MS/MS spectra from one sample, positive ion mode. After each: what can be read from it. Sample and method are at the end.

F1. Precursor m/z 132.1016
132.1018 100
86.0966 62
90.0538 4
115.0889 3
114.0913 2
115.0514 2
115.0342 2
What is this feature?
Ion C6H14NO2+, likely [M+H]+ of C6H13NO2; structure open. RT 0.3 min.
Candidates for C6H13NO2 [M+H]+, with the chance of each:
10% 2-(propylamino)propanoic acid, CCCNC(C)C(=O)O
9% Leucine, CC(C)CC(N)C(=O)O
81% none of these
Peak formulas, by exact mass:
132.1018 = C6H14NO2+ (precursor)
90.0538 = C3H8NO2+ (loss of C3H6)
86.0966 = C5H12N+ (loss of CH2O2)

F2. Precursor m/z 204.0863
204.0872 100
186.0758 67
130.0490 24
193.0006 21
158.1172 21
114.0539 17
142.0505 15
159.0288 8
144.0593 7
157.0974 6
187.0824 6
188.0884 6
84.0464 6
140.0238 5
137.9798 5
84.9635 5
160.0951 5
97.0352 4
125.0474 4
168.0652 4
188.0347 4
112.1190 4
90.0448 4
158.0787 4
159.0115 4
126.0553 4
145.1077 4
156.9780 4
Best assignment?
The ion is C8H14NO5+. RT 0.4 min.
Peak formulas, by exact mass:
204.0872 = C8H14NO5+ (precursor)
186.0758 = C8H12NO4+ (loss of H2O)
168.0652 = C8H10NO3+ (loss of 2 H2O)
159.0288 = C6H7O5+ (loss of C2H7N)
142.0505 = C6H8NO3+ (loss of C2H6O2)
130.0490 = C5H8NO3+ (loss of C3H6O2)
126.0553 = C6H8NO2+ (loss of C2H6O3)
114.0539 = C5H8NO2+ (loss of C3H6O3)

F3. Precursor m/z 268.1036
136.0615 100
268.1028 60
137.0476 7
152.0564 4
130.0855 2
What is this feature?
C10H13N5O4, seen as [M+H]+; assigned to Adenosine, Nc1ncnc2c1ncn2C1OC(CO)C(O)C1O. Likely class: Purine nucleosides. RT 0.9 min.
Candidates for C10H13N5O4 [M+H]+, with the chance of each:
95% Adenosine, Nc1ncnc2c1ncn2C1OC(CO)C(O)C1O
5% none of these
Peak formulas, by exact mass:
268.1028 = C10H14N5O4+ (precursor)
136.0615 = C5H6N5+ protonated adenine

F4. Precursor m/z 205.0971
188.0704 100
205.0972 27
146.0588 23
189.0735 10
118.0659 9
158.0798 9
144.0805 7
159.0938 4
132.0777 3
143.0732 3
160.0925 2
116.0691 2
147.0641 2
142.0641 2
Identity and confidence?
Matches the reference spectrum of Tryptophan. Formula C11H12N2O2, ion [M+H]+, structure NC(Cc1c[nH]c2ccccc12)C(=O)O. Alternative with the same formula: O=C(O)CNCc1c[nH]c2ccccc12. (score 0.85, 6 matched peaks). RT 1.4 min.
Peak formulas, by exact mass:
205.0972 = C11H13N2O2+ (precursor)
188.0704 = C11H10NO2+ (loss of NH3)
144.0805 = C10H10N+ (loss of CH3NO2)
118.0659 = C8H8N+ (loss of C3H5NO2)

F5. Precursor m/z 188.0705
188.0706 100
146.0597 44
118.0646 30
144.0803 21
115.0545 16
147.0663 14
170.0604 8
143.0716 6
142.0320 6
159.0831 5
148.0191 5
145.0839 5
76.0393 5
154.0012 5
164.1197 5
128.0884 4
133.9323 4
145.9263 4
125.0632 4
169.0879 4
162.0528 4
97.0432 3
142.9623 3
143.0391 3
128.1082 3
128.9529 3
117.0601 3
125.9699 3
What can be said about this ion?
The ion is C11H10NO2+. RT 1.5 min.
Peak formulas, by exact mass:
188.0706 = C11H10NO2+ (precursor)
170.0604 = C11H8NO+ (loss of H2O)
146.0597 = C9H8NO+ (loss of C2H2O)
144.0803 = C10H10N+ (loss of CO2)
118.0646 = C8H8N+ (loss of C3H2O2)
115.0545 = C9H7+ (loss of C2H3NO2)

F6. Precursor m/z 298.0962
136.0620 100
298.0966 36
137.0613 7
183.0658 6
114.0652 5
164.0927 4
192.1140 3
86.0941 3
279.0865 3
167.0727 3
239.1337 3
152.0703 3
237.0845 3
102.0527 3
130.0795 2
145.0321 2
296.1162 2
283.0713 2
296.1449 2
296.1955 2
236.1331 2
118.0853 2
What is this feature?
Ion C11H16N5O3S+, likely [M+H]+ of C11H15N5O3S; structure open. RT 1.5 min.
Candidates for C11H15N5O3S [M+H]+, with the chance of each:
26% 5'-methylthioadenosine, CSCC1OC(n2cnc3c(N)ncnc32)C(O)C1O
3% CC1(n2cnc3c(N)ncnc32)OC(CO)C(O)C1S
71% none of these
Peak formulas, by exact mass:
298.0966 = C11H16N5O3S+ (precursor)
183.0658 = C10H7N4+
136.0620 = C5H6N5+
114.0652 = C4H8N3O+

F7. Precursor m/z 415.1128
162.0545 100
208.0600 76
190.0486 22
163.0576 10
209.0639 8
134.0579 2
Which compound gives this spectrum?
The ion is C20H19N2O8+. RT 1.6 min.
Peak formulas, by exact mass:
208.0600 = C10H10NO4+
162.0545 = C9H8NO2+

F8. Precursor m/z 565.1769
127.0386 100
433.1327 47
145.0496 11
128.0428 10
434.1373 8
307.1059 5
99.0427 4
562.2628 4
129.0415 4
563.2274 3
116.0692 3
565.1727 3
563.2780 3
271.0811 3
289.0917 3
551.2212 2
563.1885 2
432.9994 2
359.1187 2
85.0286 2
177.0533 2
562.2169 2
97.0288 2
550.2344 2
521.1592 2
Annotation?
Ion C23H33O16+, likely [M+H]+ of C23H32O16; structure open. RT 1.8 min.
Candidates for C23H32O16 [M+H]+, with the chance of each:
30% Cc1occc(=O)c1OC1OC(COC(=O)CC(C)(O)CC(=O)O)C(O)C(O)C1OC1OCC(O)(CO)C1O
70% none of these
Peak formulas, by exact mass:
565.1727 = C23H33O16+ (precursor)
433.1327 = C18H25O12+
145.0496 = C6H9O4+
127.0386 = C6H7O3+

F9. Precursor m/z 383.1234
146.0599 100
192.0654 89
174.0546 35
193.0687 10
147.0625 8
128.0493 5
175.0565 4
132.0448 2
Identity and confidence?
The ion is C20H19N2O6+. RT 2.0 min.
Peak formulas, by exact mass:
192.0654 = C10H10NO3+
174.0546 = C10H8NO2+
146.0599 = C9H8NO+
128.0493 = C9H6N+

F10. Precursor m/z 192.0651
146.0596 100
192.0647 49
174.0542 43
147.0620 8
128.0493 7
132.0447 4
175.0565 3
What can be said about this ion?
The ion is C10H10NO3+. Likely class: Indoles and derivatives. RT 2.0 min.
Peak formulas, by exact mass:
192.0647 = C10H10NO3+ (precursor)
174.0542 = C10H8NO2+ (loss of H2O)
146.0596 = C9H8NO+ (loss of CH2O2)
132.0447 = C8H6NO+ (loss of C2H4O2)
128.0493 = C9H6N+ (loss of CH2O2 + H2O)

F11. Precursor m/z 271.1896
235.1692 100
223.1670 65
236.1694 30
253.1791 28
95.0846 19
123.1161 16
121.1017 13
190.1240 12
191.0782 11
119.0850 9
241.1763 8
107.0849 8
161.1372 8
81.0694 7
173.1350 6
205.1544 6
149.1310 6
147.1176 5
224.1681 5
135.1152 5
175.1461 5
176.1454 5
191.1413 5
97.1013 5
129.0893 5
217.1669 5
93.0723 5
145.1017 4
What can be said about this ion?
The ion is C15H27O4+. Another ion of the same compound would help confirm this. RT 2.1 min.
Peak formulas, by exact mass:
253.1791 = C15H25O3+ (loss of H2O)
235.1692 = C15H23O2+ (loss of 2 H2O)
147.1176 = C11H15+
145.1017 = C11H13+
123.1161 = C9H15+
121.1017 = C9H13+
119.0850 = C9H11+
107.0849 = C8H11+
97.1013 = C7H13+
95.0846 = C7H11+
81.0694 = C6H9+

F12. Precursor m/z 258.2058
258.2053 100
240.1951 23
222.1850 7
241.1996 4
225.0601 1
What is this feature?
Ion C14H28NO3+, likely [M+H]+ of C14H27NO3; structure open. RT 2.2 min.
Candidates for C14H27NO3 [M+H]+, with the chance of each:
21% CC1NC(CCCCCCCC(=O)O)CCC1O
79% none of these
Peak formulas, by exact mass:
258.2053 = C14H28NO3+ (precursor)
240.1951 = C14H26NO2+ (loss of H2O)
222.1850 = C14H24NO+ (loss of 2 H2O)

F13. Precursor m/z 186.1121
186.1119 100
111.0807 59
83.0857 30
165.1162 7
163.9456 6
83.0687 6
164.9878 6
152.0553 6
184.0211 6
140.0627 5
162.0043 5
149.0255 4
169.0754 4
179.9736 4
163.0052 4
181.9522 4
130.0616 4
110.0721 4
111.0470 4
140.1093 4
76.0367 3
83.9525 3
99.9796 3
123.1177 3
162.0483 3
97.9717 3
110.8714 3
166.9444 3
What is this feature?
The ion is C9H16NO3+. Likely class: Carboxylic acids and derivatives. RT 2.2 min.
Peak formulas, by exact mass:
186.1119 = C9H16NO3+ (precursor)
111.0807 = C7H11O+ (loss of C2H5NO2)
83.0857 = C6H11+

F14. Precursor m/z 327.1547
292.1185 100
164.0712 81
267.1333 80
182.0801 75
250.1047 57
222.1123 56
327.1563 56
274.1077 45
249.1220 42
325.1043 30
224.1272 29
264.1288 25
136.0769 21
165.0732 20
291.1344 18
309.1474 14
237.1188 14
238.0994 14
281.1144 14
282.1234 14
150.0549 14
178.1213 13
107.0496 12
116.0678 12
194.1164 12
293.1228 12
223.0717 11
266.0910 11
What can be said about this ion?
The ion is C15H23N2O6+. RT 2.3 min.
Peak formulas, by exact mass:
327.1563 = C15H23N2O6+ (precursor)
292.1185 = C15H18NO5+ (loss of H2O + NH3)
291.1344 = C15H19N2O4+ (loss of 2 H2O)
274.1077 = C15H16NO4+ (loss of 2 H2O + NH3)
267.1333 = C13H19N2O4+ (loss of C2H4O2)
249.1220 = C13H17N2O3+ (loss of C2H6O3)
224.1272 = C12H18NO3+
223.0717 = C10H11N2O4+
222.1123 = C12H16NO3+
194.1164 = C11H16NO2+
182.0801 = C9H12NO3+
164.0712 = C9H10NO2+
150.0549 = C8H8NO2+
107.0496 = C7H7O+

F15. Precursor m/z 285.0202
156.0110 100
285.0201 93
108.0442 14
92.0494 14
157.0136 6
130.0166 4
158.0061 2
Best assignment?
Putatively Sulfachloropyridazine (C10H9ClN4O2S, [M+H]+): Clc1ccc(NS(=O)(=O)c2ccc(N)cc2)nn1 Alternative with the same formula: Sulfaclozine (Nc1ccc(S(=O)(=O)Nc2cncc(Cl)n2)cc1). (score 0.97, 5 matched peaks). RT 2.4 min.
Peak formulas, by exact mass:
285.0201 = C10H10ClN4O2S+ (precursor)
156.0110 = C6H6NO2S+
130.0166 = C4H5ClN3+
108.0442 = C6H6NO+
92.0494 = C6H6N+

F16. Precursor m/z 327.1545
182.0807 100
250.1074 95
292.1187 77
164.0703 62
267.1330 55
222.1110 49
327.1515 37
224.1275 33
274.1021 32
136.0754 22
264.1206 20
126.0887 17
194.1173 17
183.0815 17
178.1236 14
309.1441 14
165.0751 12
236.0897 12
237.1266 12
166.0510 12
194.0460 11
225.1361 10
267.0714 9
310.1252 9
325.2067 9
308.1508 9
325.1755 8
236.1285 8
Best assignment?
The ion is C15H23N2O6+. RT 2.4 min.
Peak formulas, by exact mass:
327.1515 = C15H23N2O6+ (precursor)
309.1441 = C15H21N2O5+ (loss of H2O)
292.1187 = C15H18NO5+ (loss of H2O + NH3)
267.1330 = C13H19N2O4+ (loss of C2H4O2)
250.1074 = C13H16NO4+ (loss of C2H7NO2)
236.1285 = C13H18NO3+ (loss of C2H5NO3)
225.1361 = C12H19NO3+•
224.1275 = C12H18NO3+
194.1173 = C11H16NO2+
182.0807 = C9H12NO3+
164.0703 = C9H10NO2+
136.0754 = C8H10NO+

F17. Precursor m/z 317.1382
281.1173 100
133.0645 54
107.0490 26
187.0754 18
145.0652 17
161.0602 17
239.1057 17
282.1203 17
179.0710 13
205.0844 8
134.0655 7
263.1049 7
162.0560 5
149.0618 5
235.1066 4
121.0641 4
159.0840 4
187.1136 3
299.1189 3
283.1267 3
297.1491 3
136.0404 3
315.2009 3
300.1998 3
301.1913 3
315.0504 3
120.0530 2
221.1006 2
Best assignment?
Ion C18H21O5+, likely [M+H]+ of C18H20O5; structure open. RT 2.8 min.
Peak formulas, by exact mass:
281.1173 = C18H17O3+ (loss of 2 H2O)
239.1057 = C16H15O2+ (loss of C2H6O3)
187.0754 = C12H11O2+
161.0602 = C10H9O2+
145.0652 = C10H9O+
133.0645 = C9H9O+
107.0490 = C7H7O+

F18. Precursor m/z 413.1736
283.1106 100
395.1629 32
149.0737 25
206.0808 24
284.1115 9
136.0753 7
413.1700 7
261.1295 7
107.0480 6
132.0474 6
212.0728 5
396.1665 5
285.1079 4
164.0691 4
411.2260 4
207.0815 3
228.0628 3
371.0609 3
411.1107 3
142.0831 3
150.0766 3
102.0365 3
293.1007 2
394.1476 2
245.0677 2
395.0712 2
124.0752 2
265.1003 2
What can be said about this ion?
Ion C19H29N2O6S+, likely [M+H]+ of C19H28N2O6S; structure open. RT 2.8 min.
Candidates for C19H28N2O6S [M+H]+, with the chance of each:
19% CC(C)(CO)C(O)C(=O)NCCC(=O)NCCSC(=O)Cc1ccc(O)cc1 (in silico)
81% none of these
Peak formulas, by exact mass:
413.1700 = C19H29N2O6S+ (precursor)
395.1629 = C19H27N2O5S+ (loss of H2O)
285.1079 = C12H17N2O6+
283.1106 = C13H19N2O3S+
261.1295 = C16H21OS+
212.0728 = C10H14NO2S+
206.0808 = C11H12NO3+
149.0737 = C5H13N2OS+
136.0753 = C8H10NO+
132.0474 = C5H10NOS+
107.0480 = C7H7O+

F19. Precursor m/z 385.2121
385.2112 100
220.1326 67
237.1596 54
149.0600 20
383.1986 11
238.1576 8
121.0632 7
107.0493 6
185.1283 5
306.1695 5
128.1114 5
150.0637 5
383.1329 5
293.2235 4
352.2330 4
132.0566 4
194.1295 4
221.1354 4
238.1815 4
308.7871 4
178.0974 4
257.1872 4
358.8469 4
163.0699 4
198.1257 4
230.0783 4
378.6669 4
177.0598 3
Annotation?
The ion is C22H29N2O4+. RT 3.0 min.
Peak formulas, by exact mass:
385.2112 = C22H29N2O4+ (precursor)
306.1695 = C17H24NO4+ (loss of C5H5N)
237.1596 = C13H21N2O2+
220.1326 = C13H18NO2+
185.1283 = C9H17N2O2+
149.0600 = C9H9O2+
107.0493 = C7H7O+

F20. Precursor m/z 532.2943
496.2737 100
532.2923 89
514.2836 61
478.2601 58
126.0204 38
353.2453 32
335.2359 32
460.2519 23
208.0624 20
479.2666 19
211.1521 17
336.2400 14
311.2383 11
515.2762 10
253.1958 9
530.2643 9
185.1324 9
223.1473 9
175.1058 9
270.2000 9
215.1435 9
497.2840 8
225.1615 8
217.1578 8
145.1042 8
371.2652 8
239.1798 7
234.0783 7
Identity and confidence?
Ion C26H46NO8S+, likely [M+H]+ of C26H45NO8S; structure open. RT 3.1 min.
Peak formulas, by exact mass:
532.2923 = C26H46NO8S+ (precursor)
514.2836 = C26H44NO7S+ (loss of H2O)
496.2737 = C26H42NO6S+ (loss of 2 H2O)
479.2666 = C23H43O8S+ (loss of C3H3N)
478.2601 = C26H40NO5S+ (loss of 3 H2O)
460.2519 = C26H38NO4S+ (loss of H8O4)
335.2359 = C24H31O+
239.1798 = C18H23+
234.0783 = C9H16NO4S+
223.1473 = C17H19+
217.1578 = C15H21O+
215.1435 = C15H19O+
211.1521 = C13H23S+
185.1324 = C14H17+
145.1042 = C8H17S+

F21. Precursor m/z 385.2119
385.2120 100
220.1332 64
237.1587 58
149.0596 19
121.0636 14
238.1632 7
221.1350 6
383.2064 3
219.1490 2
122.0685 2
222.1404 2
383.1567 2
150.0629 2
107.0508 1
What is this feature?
The ion is C22H29N2O4+. RT 3.1 min.
Peak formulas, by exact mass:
385.2120 = C22H29N2O4+ (precursor)
237.1587 = C13H21N2O2+
220.1332 = C13H18NO2+
149.0596 = C9H9O2+
121.0636 = C8H9O+

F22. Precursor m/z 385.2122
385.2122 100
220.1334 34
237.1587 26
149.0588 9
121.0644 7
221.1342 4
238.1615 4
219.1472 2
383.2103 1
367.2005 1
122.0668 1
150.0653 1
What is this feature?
The ion is C22H29N2O4+. RT 3.2 min.
Peak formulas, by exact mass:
237.1587 = C13H21N2O2+
220.1334 = C13H18NO2+
149.0588 = C9H9O2+
121.0644 = C8H9O+

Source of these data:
Species: Mus musculus
Acquired on: maXis
Material: feces
Treatment: poly I:C, Streptococcus
Study: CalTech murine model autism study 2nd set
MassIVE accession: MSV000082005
